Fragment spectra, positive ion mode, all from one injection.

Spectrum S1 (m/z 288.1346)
# High, above 30% of base peak
211.1447 195.0771 [C9H11N2O3+ (C6H7N lost)] 125.0712 [C6H9N2O+]
# Mid, 5-30%
196.0815 153.0653 132.0446 [C8H6NO+] 130.0667 [C9H8N+] 120.0440 [C7H6NO+] 70.0652 [C4H8N+]
# Low, below 5%
174.0561 [C10H8NO2+] 79.0221
Assignment: Ion formula C15H18N3O3+; adduct and structure open. Estimated probability 1.00. RT = 4.5 min

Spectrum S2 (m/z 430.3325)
# High, above 30% of base peak
430.3318 [C27H44NO3+ precursor]
# Mid, 5-30%
98.0973 [C6H12N+]
# Low, below 5%
298.1349 171.1150
Assignment: Ion formula C27H44NO3+; adduct and structure open. Estimated probability 0.98. RT = 4.5 min

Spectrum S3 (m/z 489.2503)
# High, above 30% of base peak
245.1288 [C14H17N2O2+]
# Mid, 5-30%
246.1316 154.0742 120.0811 [C8H10N+]
# Low, below 5%
217.1338 [C13H17N2O+]
Assignment: Ion formula C28H33N4O4+; adduct and structure open. Likely class: Carboxylic acids and derivatives. Estimated probability 1.00. RT = 4.6 min

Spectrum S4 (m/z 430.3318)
# High, above 30% of base peak
430.3318 [C27H44NO3+ precursor]
# Mid, 5-30%
98.0969 [C6H12N+]
# Low, below 5%
272.0865 245.1320 195.1288 190.0903 126.1262 99.0993 91.0541 [C7H7+]
Assignment: Ion formula C27H44NO3+; adduct and structure open. Likely class: Steroids and steroid derivatives. Estimated probability 0.98. RT = 4.6 min

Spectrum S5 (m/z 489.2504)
# High, above 30% of base peak
245.1290 [C14H17N2O2+]
# Mid, 5-30%
246.1323 154.0740 120.0813 [C8H10N+]
# Low, below 5%
217.1339 [C13H17N2O+]
Assignment: Ion formula C28H33N4O4+; adduct and structure open. Estimated probability 1.00. RT = 4.6 min

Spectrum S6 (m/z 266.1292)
# High, above 30% of base peak
266.1289 [C16H16N3O+ precursor] 181.0763 [C12H9N2+ (C4H7NO lost)] 154.0657 [C11H8N+]
# Mid, 5-30%
182.0777 155.0629 98.0609 [C5H8NO+]
Assignment: C16H16N3O+; most likely C16H15N3O as [M+H]+. No structure assigned. Estimated probability 0.97. RT = 4.6 min

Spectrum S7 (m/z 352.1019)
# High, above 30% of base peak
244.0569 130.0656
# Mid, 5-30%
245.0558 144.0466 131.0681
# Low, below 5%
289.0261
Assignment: No confident match or formula. RT = 4.7 min

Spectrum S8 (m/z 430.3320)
# High, above 30% of base peak
430.3322 [C27H44NO3+ precursor]
# Mid, 5-30%
386.3055 [C25H40NO2+ (C2H4O lost)] 98.0970 [C6H12N+]
# Low, below 5%
387.3102 358.3106 [C24H40NO+ (C3H4O2 lost)]
Assignment: Ion formula C27H44NO3+; adduct and structure open. Estimated probability 0.98. RT = 4.8 min

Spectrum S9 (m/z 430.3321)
# High, above 30% of base peak
430.3323 [C27H44NO3+ precursor]
# Mid, 5-30%
386.3061 [C25H40NO2+ (C2H4O lost)]
# Low, below 5%
387.3111 358.3124 [C24H40NO+ (C3H4O2 lost)] 245.1303 98.0970 [C6H12N+]
Assignment: Ion formula C27H44NO3+; adduct and structure open. Estimated probability 0.98. RT = 4.8 min

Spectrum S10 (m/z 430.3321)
# High, above 30% of base peak
430.3318 [C27H44NO3+ precursor]
# Mid, 5-30%
386.3062 [C25H40NO2+ (C2H4O lost)] 98.0964 [C6H12N+]
# Low, below 5%
387.3104 359.3199 358.3089 272.0905 246.1302 245.1287 154.0742 126.1281 [C8H16N+] 120.0821 [C8H10N+] 105.0700 [C8H9+] 98.0602 [C5H8NO+]
Assignment: Ion formula C27H44NO3+; adduct and structure open. Estimated probability 0.98. RT = 4.8 min

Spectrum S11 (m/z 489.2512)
# High, above 30% of base peak
245.1289 [C14H17N2O2+]
# Mid, 5-30%
246.1320 154.0740 120.0813 [C8H10N+]
Assignment: Ion formula C28H33N4O4+; adduct and structure open. Estimated probability 1.00. RT = 4.8 min

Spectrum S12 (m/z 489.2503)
# High, above 30% of base peak
245.1286 [C14H17N2O2+]
# Mid, 5-30%
246.1320 154.0744 120.0812 [C8H10N+]
Assignment: Ion formula C28H33N4O4+; adduct and structure open. Likely class: Carboxylic acids and derivatives. Estimated probability 1.00. RT = 4.8 min

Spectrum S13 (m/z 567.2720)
# High, above 30% of base peak
284.1396 130.0656 [C9H8N+]
# Mid, 5-30%
285.1432 131.0695
Assignment: Ion formula C32H35N6O4+; adduct and structure open. Estimated probability 1.00. RT = 5.1 min

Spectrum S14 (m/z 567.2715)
# High, above 30% of base peak
284.1395 130.0657 [C9H8N+]
# Mid, 5-30%
285.1427
Assignment: Ion formula C32H35N6O4+; adduct and structure open. Likely class: Carboxylic acids and derivatives. Estimated probability 1.00. RT = 5.1 min

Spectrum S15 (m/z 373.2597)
# High, above 30% of base peak
187.1332 [C10H19O3+] 169.1225 [C10H17O2+] 151.1123 [C10H15O+] 133.1018 [C10H13+] 109.1019 [C8H13+]
# Mid, 5-30%
188.1374 170.1264 152.1156 125.0962 [C8H13O+] 123.1179 [C9H15+] 107.0867 [C8H11+] 105.0696 [C8H9+] 93.0699 [C7H9+] 91.0545 [C7H7+] 85.0652 [C5H9O+] 81.0702 [C6H9+]
Assignment: Ion formula C20H37O6+; adduct and structure open. Estimated probability 0.99. RT = 5.1 min

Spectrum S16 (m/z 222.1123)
# High, above 30% of base peak
121.0656 [C8H9O+]
# Mid, 5-30%
180.1013 163.0753 [C10H11O2+ (C2H5NO lost)] 105.0444 103.0548 [C8H7+] 95.0504 [C6H7O+] 93.0705 [C7H9+] 91.0551 [C7H7+]
# Low, below 5%
123.9920 122.0693
Assignment: Ion formula C12H16NO3+; adduct and structure open. Estimated probability 1.00. RT = 5.2 min

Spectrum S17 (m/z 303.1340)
# High, above 30% of base peak
215.1182 [C13H15N2O+ (C3H4O3 lost)] 120.0812 [C8H10N+]
# Mid, 5-30%
303.1374 [C16H19N2O4+ precursor] 243.1117 223.9455 216.1257 188.1258 187.1230 [C12H15N2+] 179.9532 160.1166 121.0859 103.0546 [C8H7+] 91.0550 [C7H7+] 68.0500 [C4H6N+]
# Low, below 5%
241.9548
Assignment: C16H19N2O4+; most likely C16H18N2O4 as [M+H]+. No structure assigned. Estimated probability 0.98. RT = 5.3 min

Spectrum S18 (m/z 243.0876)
# High, above 30% of base peak
243.0882 [C12H11N4O2+ precursor]
# Mid, 5-30%
216.0776 [C11H10N3O2+ (HCN lost)] 172.0876 [C10H10N3+ (C2HNO2 lost)] 145.0769 [C9H9N2+ (C3H2N2O2 lost)] 130.0654 [C9H8N+] 118.0659 [C8H8N+] 116.0503 [C8H6N+] 103.0549 [C8H7+]
# Low, below 5%
217.0823 200.0829 [C11H10N3O+ (HNCO lost)] 198.0665 [C11H8N3O+ (CH3NO lost)] 170.0720 [C10H8N3+ (C2H3NO2 lost)] 157.0644 117.0576 105.0463 104.0520 95.0494 [C6H7O+] 91.0545 [C7H7+]
Assignment: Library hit: lumichrome; C12H10N4O2; [M+H]+; Cc1cc2nc3[nH]c(=O)[nH]c(=O)c3nc2cc1C. RT = 5.3 min

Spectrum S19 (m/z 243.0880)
# High, above 30% of base peak
243.0879 [C12H11N4O2+ precursor]
# Mid, 5-30%
216.0771 [C11H10N3O2+ (HCN lost)] 198.0660 172.0870 [C10H10N3+ (C2HNO2 lost)] 170.0719 [C10H8N3+ (C2H3NO2 lost)] 145.0763 [C9H9N2+ (C3H2N2O2 lost)] 130.0659 [C9H8N+] 118.0655 [C8H8N+] 116.0500 [C8H6N+] 103.0545 [C8H7+]
# Low, below 5%
217.0795 200.0824 [C11H10N3O+ (HNCO lost)] 173.0911 128.0491 117.0570 105.0454 104.0509 [C7H6N+] 91.0545 [C7H7+]
Assignment: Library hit: lumichrome; C12H10N4O2; [M+H]+; Cc1cc2nc3[nH]c(=O)[nH]c(=O)c3nc2cc1C. RT = 5.3 min

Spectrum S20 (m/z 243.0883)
# High, above 30% of base peak
243.0882 [C12H11N4O2+ precursor]
# Mid, 5-30%
216.0774 [C11H10N3O2+ (HCN lost)] 198.0667 [C11H8N3O+ (CH3NO lost)] 172.0874 [C10H10N3+ (C2HNO2 lost)] 170.0716 [C10H8N3+ (C2H3NO2 lost)] 145.0767 [C9H9N2+ (C3H2N2O2 lost)] 130.0660 [C9H8N+] 118.0654 [C8H8N+] 116.0497 [C8H6N+] 103.0546 [C8H7+] 91.0547 [C7H7+]
# Low, below 5%
217.0808 200.0818 [C11H10N3O+ (HNCO lost)] 173.0911 157.0633 128.0512 105.0450 104.0506 [C7H6N+]
Assignment: [M+H]+ of lumichrome (C12H10N4O2); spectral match. Cc1cc2nc3[nH]c(=O)[nH]c(=O)c3nc2cc1C. RT = 5.4 min

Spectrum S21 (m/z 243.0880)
# High, above 30% of base peak
243.0882 [C12H11N4O2+ precursor]
# Mid, 5-30%
216.0776 [C11H10N3O2+ (HCN lost)] 198.0665 [C11H8N3O+ (CH3NO lost)] 172.0872 [C10H10N3+ (C2HNO2 lost)] 170.0719 [C10H8N3+ (C2H3NO2 lost)] 130.0659 [C9H8N+] 116.0504 [C8H6N+] 103.0548 [C8H7+]
# Low, below 5%
217.0810 200.0827 [C11H10N3O+ (HNCO lost)] 173.0910 157.0660 145.0762 [C9H9N2+ (C3H2N2O2 lost)] 128.0500 118.0659 [C8H8N+] 105.0457 104.0509 [C7H6N+] 91.0547 [C7H7+]
Assignment: Putatively lumichrome (C12H10N4O2, [M+H]+): Cc1cc2nc3[nH]c(=O)[nH]c(=O)c3nc2cc1C. RT = 5.4 min

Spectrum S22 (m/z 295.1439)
# High, above 30% of base peak
295.1438 [C18H19N2O2+ precursor] 277.1340 [C18H17N2O+ (H2O lost)]
# Mid, 5-30%
278.1376 249.1374 248.1319 [C17H16N2+•] 172.0997 170.0838 [C11H10N2+•] 169.0776 [C11H9N2+] 157.0796 130.0667 [C9H8N+] 105.0328 94.0521 91.0542 [C7H7+] 81.0457 [C4H5N2+]
Assignment: C18H19N2O2+; most likely C18H18N2O2 as [M+H]+. No structure assigned. Estimated probability 0.97. RT = 5.4 min

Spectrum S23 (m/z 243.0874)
# High, above 30% of base peak
243.0878 [C12H11N4O2+ precursor]
# Mid, 5-30%
216.0777 [C11H10N3O2+ (HCN lost)] 198.0663 [C11H8N3O+ (CH3NO lost)] 172.0868 [C10H10N3+ (C2HNO2 lost)] 145.0782 118.0663 [C8H8N+] 116.0507 [C8H6N+] 103.0548 [C8H7+] 91.0548 [C7H7+]
# Low, below 5%
200.0831 [C11H10N3O+ (HNCO lost)] 199.0670 170.0726 [C10H8N3+ (C2H3NO2 lost)] 143.0622 130.0657 [C9H8N+] 128.0507 117.0598 105.0453 104.0517
Assignment: [M+H]+, C12H10N4O2, Cc1cc2nc3[nH]c(=O)[nH]c(=O)c3nc2cc1C, lumichrome [level 2]. RT = 5.4 min

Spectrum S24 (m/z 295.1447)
# High, above 30% of base peak
277.1338 [C18H17N2O+ (H2O lost)]
# Mid, 5-30%
295.1437 [C18H19N2O2+ precursor] 278.1369 249.1369 248.1315 [C17H16N2+•] 172.1005 169.0764 [C11H9N2+] 157.0760 [C10H9N2+] 105.0350 91.0550 [C7H7+] 81.0449 [C4H5N2+]
# Low, below 5%
130.0664 [C9H8N+] 94.0538
Assignment: C18H19N2O2+; most likely C18H18N2O2 as [M+H]+. No structure assigned. Estimated probability 0.97. RT = 5.4 min

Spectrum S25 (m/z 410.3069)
# High, above 30% of base peak
410.3061 [C27H40NO2+ precursor]
# Mid, 5-30%
98.0969 [C6H12N+]
# Low, below 5%
206.1909 [C14H24N+] 126.1312
Assignment: Ion formula C27H40NO2+; adduct and structure open. Estimated probability 1.00. RT = 5.4 min

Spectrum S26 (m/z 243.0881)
# High, above 30% of base peak
243.0887 [C12H11N4O2+ precursor] 103.0552 [C8H7+]
# Mid, 5-30%
217.0822 216.0764 172.0877 [C10H10N3+ (C2HNO2 lost)] 145.0778 130.0642 118.0651 [C8H8N+] 116.0514 105.0454 91.0547 [C7H7+]
# Low, below 5%
170.0737 120.0847 105.0705
Assignment: C12H10N4O2, [M+H]+: lumichrome or an isomer (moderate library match). Cc1cc2nc3[nH]c(=O)[nH]c(=O)c3nc2cc1C. RT = 5.4 min

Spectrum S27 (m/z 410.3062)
# High, above 30% of base peak
410.3061 [C27H40NO2+ precursor]
# Mid, 5-30%
98.0971 [C6H12N+]
# Low, below 5%
206.1892 131.0848 126.1279 [C8H16N+]
Assignment: Ion formula C27H40NO2+; adduct and structure open. Estimated probability 1.00. RT = 5.4 min

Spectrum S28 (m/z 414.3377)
# High, above 30% of base peak
414.3379 [C27H44NO2+ precursor]
# Mid, 5-30%
98.0970 [C6H12N+]
# Low, below 5%
206.1909 [C14H24N+] 126.1283 [C8H16N+] 99.1003
Assignment: Ion formula C27H44NO2+; adduct and structure open. Likely class: Steroids and steroid derivatives. Estimated probability 0.99. RT = 5.5 min.
Possible structures for C27H43NO2 [M+H]+ (probability): Veralkamine, CC1CCC(C(C)C2(C)C3=CCC4C(CC=C5CC(O)CCC54C)C3CC2O)NC1 43% | Ziebeimine, CC1CCC2C(C)C3=C(CN2C1)C1CC2C(CC(O)C4CC(O)CCC42C)C1CC3 21% | CC1CCC2C(C)C3C(CC4C5CC=C6CC(O)CCC6(C)C5CCC43C)ON2C1 5% | something else 31%

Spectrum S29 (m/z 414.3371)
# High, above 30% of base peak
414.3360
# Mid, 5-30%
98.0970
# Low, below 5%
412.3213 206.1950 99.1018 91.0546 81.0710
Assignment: Unknown. RT = 5.5 min

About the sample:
Sample origin: Streptomyces sp. BRA-346
Instrument: ESI-qQTOF Impact II
Preparation in this study: Ethyl acetate extraction of 7-day cultures in A1 medium, resuspended in DMSO; BEH C18 UPLC, Bruker Impact II qTOF, positive mode, data-dependent MS/MS.
Extract: ethyl acetate crude extract
Dose: 50 uM
Treatment: sodium butyrate
Method: positive mode UPLC-MS/MS
Data set: Streptomyces sp. BRA-346 ChemicalElicitation Sup
